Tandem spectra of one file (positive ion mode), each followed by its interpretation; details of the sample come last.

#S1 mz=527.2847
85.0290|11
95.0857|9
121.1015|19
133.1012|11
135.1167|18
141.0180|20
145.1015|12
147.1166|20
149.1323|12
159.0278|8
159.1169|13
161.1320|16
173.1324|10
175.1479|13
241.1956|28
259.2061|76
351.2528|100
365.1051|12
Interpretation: The ion is C27H43O10+. Elutes at 420 s.
Assigned peaks: m/z 85.0290 C4H5O2+ | m/z 95.0857 C7H11+ | m/z 121.1015 C9H13+ | m/z 133.1012 C10H13+ | m/z 135.1167 C10H15+ | m/z 141.0180 C6H5O4+ | m/z 145.1015 C11H13+ | m/z 147.1166 C11H15+ | m/z 149.1323 C11H17+ | m/z 159.0278 C6H7O5+ | m/z 159.1169 C12H15+ | m/z 161.1320 C12H17+ | m/z 173.1324 C13H17+ | m/z 175.1479 C13H19+ | m/z 241.1956 C18H25+ | m/z 259.2061 C18H27O+ | m/z 351.2528 C21H35O4+ loss of C6H8O6

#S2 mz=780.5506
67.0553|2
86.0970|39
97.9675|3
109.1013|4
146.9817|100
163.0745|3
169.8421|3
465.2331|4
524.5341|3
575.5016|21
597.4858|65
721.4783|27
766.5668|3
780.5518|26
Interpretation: Likely formula C42H80NO8P ([M+Na]+, ion C42H80NNaO8P+). Class: Glycerophospholipids. Elutes at 422 s.
Assigned peaks: m/z 86.0970 C5H12N+ | m/z 146.9817 C2H5NaO4P+ | m/z 721.4783 C39H71NaO8P+ loss of C3H9N | m/z 780.5518 C42H80NNaO8P+ (precursor)

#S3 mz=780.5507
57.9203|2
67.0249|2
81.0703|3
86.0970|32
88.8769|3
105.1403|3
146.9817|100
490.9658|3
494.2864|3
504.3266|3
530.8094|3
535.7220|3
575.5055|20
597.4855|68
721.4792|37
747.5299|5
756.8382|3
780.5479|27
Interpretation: Likely formula C42H80NO8P ([M+Na]+, ion C42H80NNaO8P+). Class: Glycerophospholipids. Elutes at 421 s.
Assigned peaks: m/z 86.0970 C5H12N+ | m/z 146.9817 C2H5NaO4P+ | m/z 721.4792 C39H71NaO8P+ loss of C3H9N | m/z 780.5479 C42H80NNaO8P+ (precursor)

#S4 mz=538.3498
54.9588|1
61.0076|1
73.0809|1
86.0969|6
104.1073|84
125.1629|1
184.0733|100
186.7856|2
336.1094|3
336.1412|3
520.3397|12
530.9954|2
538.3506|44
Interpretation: [M+H]+ of LPC 18:1;O, C26H52NO8P. Elutes at 417 s.
Assigned peaks: m/z 86.0969 C5H12N+ | m/z 104.1073 C5H14NO+ | m/z 184.0733 C5H15NO4P+ | m/z 520.3397 C26H51NO7P+ loss of H2O | m/z 538.3506 C26H53NO8P+ (precursor)

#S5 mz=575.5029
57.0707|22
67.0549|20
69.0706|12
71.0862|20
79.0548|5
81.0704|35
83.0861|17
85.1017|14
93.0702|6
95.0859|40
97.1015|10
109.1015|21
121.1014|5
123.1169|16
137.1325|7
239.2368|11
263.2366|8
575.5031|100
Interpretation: Likely formula C37H68O5 ([M+H-H2O]+, ion C37H67O4+). Class: Glycerolipids. Elutes at 423 s.
Assigned peaks: m/z 57.0707 C4H9+ | m/z 67.0549 C5H7+ | m/z 69.0706 C5H9+ | m/z 71.0862 C5H11+ | m/z 79.0548 C6H7+ | m/z 81.0704 C6H9+ | m/z 83.0861 C6H11+ | m/z 85.1017 C6H13+ | m/z 93.0702 C7H9+ | m/z 95.0859 C7H11+ | m/z 97.1015 C7H13+ | m/z 109.1015 C8H13+ | m/z 121.1014 C9H13+ | m/z 123.1169 C9H15+ | m/z 137.1325 C10H17+ | m/z 239.2368 C16H31O+ | m/z 263.2366 C18H31O+ | m/z 575.5031 C37H67O4+ (precursor)

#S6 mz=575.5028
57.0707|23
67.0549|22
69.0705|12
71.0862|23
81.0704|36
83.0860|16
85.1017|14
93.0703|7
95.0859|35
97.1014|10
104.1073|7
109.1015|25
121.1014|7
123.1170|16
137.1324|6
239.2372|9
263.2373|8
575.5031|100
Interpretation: Likely formula C37H68O5 ([M+H-H2O]+, ion C37H67O4+). Class: Glycerolipids. Elutes at 421 s.
Assigned peaks: m/z 57.0707 C4H9+ | m/z 67.0549 C5H7+ | m/z 69.0705 C5H9+ | m/z 71.0862 C5H11+ | m/z 81.0704 C6H9+ | m/z 83.0860 C6H11+ | m/z 85.1017 C6H13+ | m/z 93.0703 C7H9+ | m/z 95.0859 C7H11+ | m/z 97.1014 C7H13+ | m/z 109.1015 C8H13+ | m/z 121.1014 C9H13+ | m/z 123.1170 C9H15+ | m/z 137.1324 C10H17+ | m/z 239.2372 C16H31O+ | m/z 263.2373 C18H31O+ | m/z 575.5031 C37H67O4+ (precursor)

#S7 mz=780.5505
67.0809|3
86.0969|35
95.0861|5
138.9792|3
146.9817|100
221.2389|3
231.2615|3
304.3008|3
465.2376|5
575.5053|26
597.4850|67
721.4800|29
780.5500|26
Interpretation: Likely formula C42H80NO8P ([M+Na]+, ion C42H80NNaO8P+). Class: Glycerophospholipids. Elutes at 417 s.
Assigned peaks: m/z 86.0969 C5H12N+ | m/z 95.0861 C7H11+ | m/z 146.9817 C2H5NaO4P+ | m/z 465.2376 C23H39NaO6P+ | m/z 721.4800 C39H71NaO8P+ loss of C3H9N | m/z 780.5500 C42H80NNaO8P+ (precursor)

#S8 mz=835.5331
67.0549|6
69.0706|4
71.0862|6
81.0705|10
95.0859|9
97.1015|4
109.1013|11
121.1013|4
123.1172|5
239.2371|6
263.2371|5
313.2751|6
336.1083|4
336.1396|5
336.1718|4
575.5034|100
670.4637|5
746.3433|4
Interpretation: Likely formula C43H79O13P ([M+H]+, ion C43H80O13P+). Class: Glycerophospholipids. Elutes at 417 s.
Assigned peaks: m/z 67.0549 C5H7+ | m/z 71.0862 C5H11+ | m/z 81.0705 C6H9+ | m/z 95.0859 C7H11+ | m/z 109.1013 C8H13+ | m/z 123.1172 C9H15+ | m/z 239.2371 C16H31O+ | m/z 263.2371 C18H31O+ | m/z 313.2751 C19H37O3+ | m/z 575.5034 C37H67O4+

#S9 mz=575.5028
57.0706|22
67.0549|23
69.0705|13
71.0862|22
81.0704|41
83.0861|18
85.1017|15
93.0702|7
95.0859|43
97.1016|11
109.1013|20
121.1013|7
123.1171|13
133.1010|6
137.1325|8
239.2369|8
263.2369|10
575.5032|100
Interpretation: The ion is C37H67O4+. Elutes at 419 s.
Assigned peaks: m/z 57.0706 C4H9+ | m/z 67.0549 C5H7+ | m/z 69.0705 C5H9+ | m/z 71.0862 C5H11+ | m/z 81.0704 C6H9+ | m/z 83.0861 C6H11+ | m/z 85.1017 C6H13+ | m/z 93.0702 C7H9+ | m/z 95.0859 C7H11+ | m/z 97.1016 C7H13+ | m/z 109.1013 C8H13+ | m/z 121.1013 C9H13+ | m/z 123.1171 C9H15+ | m/z 133.1010 C10H13+ | m/z 137.1325 C10H17+ | m/z 239.2369 C16H31O+ | m/z 263.2369 C18H31O+ | m/z 575.5032 C37H67O4+ (precursor)

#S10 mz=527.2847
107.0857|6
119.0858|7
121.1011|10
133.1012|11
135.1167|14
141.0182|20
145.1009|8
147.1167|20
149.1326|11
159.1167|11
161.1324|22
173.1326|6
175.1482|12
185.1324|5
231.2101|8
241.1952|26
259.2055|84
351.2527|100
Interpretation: The ion is C27H43O10+. Elutes at 422 s.
Assigned peaks: m/z 107.0857 C8H11+ | m/z 119.0858 C9H11+ | m/z 121.1011 C9H13+ | m/z 133.1012 C10H13+ | m/z 135.1167 C10H15+ | m/z 141.0182 C6H5O4+ | m/z 145.1009 C11H13+ | m/z 147.1167 C11H15+ | m/z 149.1326 C11H17+ | m/z 159.1167 C12H15+ | m/z 161.1324 C12H17+ | m/z 173.1326 C13H17+ | m/z 175.1482 C13H19+ | m/z 185.1324 C14H17+ | m/z 231.2101 C17H27+ | m/z 241.1952 C18H25+ | m/z 259.2055 C18H27O+ | m/z 351.2527 C21H35O4+ loss of C6H8O6

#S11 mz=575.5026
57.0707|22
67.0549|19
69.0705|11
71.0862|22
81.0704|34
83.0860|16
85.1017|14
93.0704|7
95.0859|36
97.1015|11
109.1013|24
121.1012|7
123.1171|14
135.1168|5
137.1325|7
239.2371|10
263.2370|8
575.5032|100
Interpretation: Likely formula C37H68O5 ([M+H-H2O]+, ion C37H67O4+). Class: Glycerolipids. Elutes at 424 s.
Assigned peaks: m/z 57.0707 C4H9+ | m/z 67.0549 C5H7+ | m/z 69.0705 C5H9+ | m/z 71.0862 C5H11+ | m/z 81.0704 C6H9+ | m/z 83.0860 C6H11+ | m/z 85.1017 C6H13+ | m/z 93.0704 C7H9+ | m/z 95.0859 C7H11+ | m/z 97.1015 C7H13+ | m/z 109.1013 C8H13+ | m/z 121.1012 C9H13+ | m/z 123.1171 C9H15+ | m/z 135.1168 C10H15+ | m/z 137.1325 C10H17+ | m/z 239.2371 C16H31O+ | m/z 263.2370 C18H31O+ | m/z 575.5032 C37H67O4+ (precursor)

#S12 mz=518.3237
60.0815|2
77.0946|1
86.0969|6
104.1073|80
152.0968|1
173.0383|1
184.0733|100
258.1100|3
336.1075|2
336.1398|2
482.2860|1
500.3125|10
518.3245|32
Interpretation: Level 3: LPC 18:3 | C26H48NO7P | [M+H]+. Elutes at 419 s.
Assigned peaks: m/z 86.0969 C5H12N+ | m/z 104.1073 C5H14NO+ | m/z 184.0733 C5H15NO4P+ | m/z 500.3125 C26H47NO6P+ loss of H2O | m/z 518.3245 C26H49NO7P+ (precursor)

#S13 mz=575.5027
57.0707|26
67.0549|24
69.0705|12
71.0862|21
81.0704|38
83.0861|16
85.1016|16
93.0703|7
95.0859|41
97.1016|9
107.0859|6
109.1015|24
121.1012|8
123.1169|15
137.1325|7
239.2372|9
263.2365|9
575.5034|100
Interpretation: The ion is C37H67O4+. Class: Glycerolipids. Elutes at 422 s.
Assigned peaks: m/z 57.0707 C4H9+ | m/z 67.0549 C5H7+ | m/z 69.0705 C5H9+ | m/z 71.0862 C5H11+ | m/z 81.0704 C6H9+ | m/z 83.0861 C6H11+ | m/z 85.1016 C6H13+ | m/z 93.0703 C7H9+ | m/z 95.0859 C7H11+ | m/z 97.1016 C7H13+ | m/z 107.0859 C8H11+ | m/z 109.1015 C8H13+ | m/z 121.1012 C9H13+ | m/z 123.1169 C9H15+ | m/z 137.1325 C10H17+ | m/z 239.2372 C16H31O+ | m/z 263.2365 C18H31O+ | m/z 575.5034 C37H67O4+ (precursor)

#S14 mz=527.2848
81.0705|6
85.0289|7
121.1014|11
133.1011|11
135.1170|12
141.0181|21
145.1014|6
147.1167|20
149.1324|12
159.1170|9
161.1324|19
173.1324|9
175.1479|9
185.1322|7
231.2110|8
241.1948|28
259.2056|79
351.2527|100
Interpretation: The ion is C27H43O10+. Elutes at 421 s.
Assigned peaks: m/z 81.0705 C6H9+ | m/z 85.0289 C4H5O2+ | m/z 121.1014 C9H13+ | m/z 133.1011 C10H13+ | m/z 135.1170 C10H15+ | m/z 141.0181 C6H5O4+ | m/z 145.1014 C11H13+ | m/z 147.1167 C11H15+ | m/z 149.1324 C11H17+ | m/z 159.1170 C12H15+ | m/z 161.1324 C12H17+ | m/z 173.1324 C13H17+ | m/z 175.1479 C13H19+ | m/z 185.1322 C14H17+ | m/z 231.2110 C17H27+ | m/z 241.1948 C18H25+ | m/z 259.2056 C18H27O+ | m/z 351.2527 C21H35O4+ loss of C6H8O6

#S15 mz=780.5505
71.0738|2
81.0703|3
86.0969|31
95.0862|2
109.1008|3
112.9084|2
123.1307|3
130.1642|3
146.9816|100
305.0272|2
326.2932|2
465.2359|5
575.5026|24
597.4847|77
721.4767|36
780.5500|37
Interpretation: Likely formula C42H80NO8P ([M+Na]+, ion C42H80NNaO8P+). Elutes at 423 s.
Assigned peaks: m/z 86.0969 C5H12N+ | m/z 146.9816 C2H5NaO4P+ | m/z 465.2359 C23H39NaO6P+ | m/z 721.4767 C39H71NaO8P+ loss of C3H9N | m/z 780.5500 C42H80NNaO8P+ (precursor)

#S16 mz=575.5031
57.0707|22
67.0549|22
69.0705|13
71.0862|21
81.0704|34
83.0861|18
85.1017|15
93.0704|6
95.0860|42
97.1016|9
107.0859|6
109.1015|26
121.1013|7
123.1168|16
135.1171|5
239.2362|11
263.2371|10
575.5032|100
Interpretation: The ion is C37H67O4+. Elutes at 417 s.
Assigned peaks: m/z 57.0707 C4H9+ | m/z 67.0549 C5H7+ | m/z 69.0705 C5H9+ | m/z 71.0862 C5H11+ | m/z 81.0704 C6H9+ | m/z 83.0861 C6H11+ | m/z 85.1017 C6H13+ | m/z 93.0704 C7H9+ | m/z 95.0860 C7H11+ | m/z 97.1016 C7H13+ | m/z 107.0859 C8H11+ | m/z 109.1015 C8H13+ | m/z 121.1013 C9H13+ | m/z 123.1168 C9H15+ | m/z 135.1171 C10H15+ | m/z 239.2362 C16H31O+ | m/z 263.2371 C18H31O+ | m/z 575.5032 C37H67O4+ (precursor)

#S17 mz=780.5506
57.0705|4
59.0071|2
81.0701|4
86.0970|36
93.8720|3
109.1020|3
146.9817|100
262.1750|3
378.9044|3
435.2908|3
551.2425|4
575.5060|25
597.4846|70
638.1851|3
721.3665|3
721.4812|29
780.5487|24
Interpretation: Likely formula C42H80NO8P ([M+Na]+, ion C42H80NNaO8P+). Class: Glycerophospholipids. Elutes at 420 s.
Assigned peaks: m/z 86.0970 C5H12N+ | m/z 146.9817 C2H5NaO4P+ | m/z 721.4812 C39H71NaO8P+ loss of C3H9N | m/z 780.5487 C42H80NNaO8P+ (precursor)

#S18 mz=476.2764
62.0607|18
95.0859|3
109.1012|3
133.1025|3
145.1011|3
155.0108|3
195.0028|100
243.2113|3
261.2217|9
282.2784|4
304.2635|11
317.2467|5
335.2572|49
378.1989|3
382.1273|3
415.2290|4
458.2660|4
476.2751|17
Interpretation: Fragments are those of a lysophosphatidylethanolamine. Mass fits LPE 18:3, C23H42NO7P, as [M+H]+. Elutes at 423 s.
Assigned peaks: m/z 62.0607 C2H8NO+ | m/z 261.2217 C18H29O+ | m/z 304.2635 C20H34NO+ loss of C3H9O6P | m/z 317.2467 C21H33O2+ loss of C2H10NO5P | m/z 335.2572 C21H35O3+ loss of C2H8NO4P | m/z 458.2660 C23H41NO6P+ loss of H2O | m/z 476.2751 C23H43NO7P+ (precursor)

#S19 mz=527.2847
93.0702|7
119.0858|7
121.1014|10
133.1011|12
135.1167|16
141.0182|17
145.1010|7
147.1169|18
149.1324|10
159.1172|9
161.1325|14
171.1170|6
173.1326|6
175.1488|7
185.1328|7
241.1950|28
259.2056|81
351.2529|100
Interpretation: The ion is C27H43O10+. Elutes at 418 s.
Assigned peaks: m/z 93.0702 C7H9+ | m/z 119.0858 C9H11+ | m/z 121.1014 C9H13+ | m/z 133.1011 C10H13+ | m/z 135.1167 C10H15+ | m/z 141.0182 C6H5O4+ | m/z 145.1010 C11H13+ | m/z 147.1169 C11H15+ | m/z 149.1324 C11H17+ | m/z 159.1172 C12H15+ | m/z 161.1325 C12H17+ | m/z 171.1170 C13H15+ | m/z 173.1326 C13H17+ | m/z 175.1488 C13H19+ | m/z 185.1328 C14H17+ | m/z 241.1950 C18H25+ | m/z 259.2056 C18H27O+ | m/z 351.2529 C21H35O4+ loss of C6H8O6

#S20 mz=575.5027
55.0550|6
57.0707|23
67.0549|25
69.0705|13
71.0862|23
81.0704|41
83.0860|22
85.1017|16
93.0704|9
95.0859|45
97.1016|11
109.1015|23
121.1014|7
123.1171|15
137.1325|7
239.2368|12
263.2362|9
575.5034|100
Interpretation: The ion is C37H67O4+. Class: Glycerolipids. Elutes at 418 s.
Assigned peaks: m/z 55.0550 C4H7+ | m/z 57.0707 C4H9+ | m/z 67.0549 C5H7+ | m/z 69.0705 C5H9+ | m/z 71.0862 C5H11+ | m/z 81.0704 C6H9+ | m/z 83.0860 C6H11+ | m/z 85.1017 C6H13+ | m/z 93.0704 C7H9+ | m/z 95.0859 C7H11+ | m/z 97.1016 C7H13+ | m/z 109.1015 C8H13+ | m/z 121.1014 C9H13+ | m/z 123.1171 C9H15+ | m/z 137.1325 C10H17+ | m/z 239.2368 C16H31O+ | m/z 263.2362 C18H31O+ | m/z 575.5034 C37H67O4+ (precursor)

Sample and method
Organism: Wisteria frutescens
Acquired on: Orbitrap Fusion
Sample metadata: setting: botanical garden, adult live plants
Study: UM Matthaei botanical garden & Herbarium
